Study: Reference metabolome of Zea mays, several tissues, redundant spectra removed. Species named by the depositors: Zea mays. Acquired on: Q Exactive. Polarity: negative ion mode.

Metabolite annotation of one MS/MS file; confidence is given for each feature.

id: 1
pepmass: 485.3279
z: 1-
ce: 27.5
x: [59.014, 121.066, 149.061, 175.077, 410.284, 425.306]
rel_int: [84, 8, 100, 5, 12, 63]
Composition C30H45O5-; not identified further. Likely class: Prenol lipids.
Peak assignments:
- 59.014 = C2H3O2-
- 121.066 = C8H9O-
- 149.061 = C9H9O2-
- 175.077 = C11H11O2-
- 410.284 = C27H38O3-•
- 425.306 = C28H41O3-

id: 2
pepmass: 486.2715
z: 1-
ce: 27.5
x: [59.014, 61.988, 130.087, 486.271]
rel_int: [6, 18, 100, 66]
Composition C24H40NO9-; not identified further. Likely class: Carboxylic acids and derivatives.
Peak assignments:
- 59.014 = C2H3O2-
- 130.087 = C6H12NO2-
- 486.271 = precursor

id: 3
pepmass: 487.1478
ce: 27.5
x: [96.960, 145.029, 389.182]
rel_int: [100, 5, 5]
No confident match or formula.

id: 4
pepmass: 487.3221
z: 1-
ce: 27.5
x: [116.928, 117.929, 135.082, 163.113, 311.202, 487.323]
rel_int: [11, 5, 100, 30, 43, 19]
C33H43O3-; most likely C33H44O3 as [M-H]-. No structure assigned. Likely class: Benzene and substituted derivatives.
Peak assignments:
- 135.082 = C9H11O-
- 163.113 = C11H15O-
- 311.202 = C21H27O2-
- 487.323 = precursor

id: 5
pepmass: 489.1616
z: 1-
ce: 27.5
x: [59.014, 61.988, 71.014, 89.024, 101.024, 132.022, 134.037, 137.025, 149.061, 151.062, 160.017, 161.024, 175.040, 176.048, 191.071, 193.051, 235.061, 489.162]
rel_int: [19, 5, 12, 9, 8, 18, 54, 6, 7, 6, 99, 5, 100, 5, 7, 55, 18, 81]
Composition C21H29O13-; not identified further. Likely class: Fatty Acyls.
Peak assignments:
- 59.014 = C2H3O2-
- 71.014 = C3H3O2-
- 89.024 = C3H5O3-
- 101.024 = C4H5O3-
- 134.037 = C8H6O2-•
- 137.025 = C7H5O3-
- 149.061 = C9H9O2-
- 151.062 = C5H11O5-
- 161.024 = C9H5O3-
- 175.040 = C10H7O3-
- 191.071 = C11H11O3-
- 193.051 = C10H9O4-
- 235.061 = C12H11O5-
- 489.162 = precursor
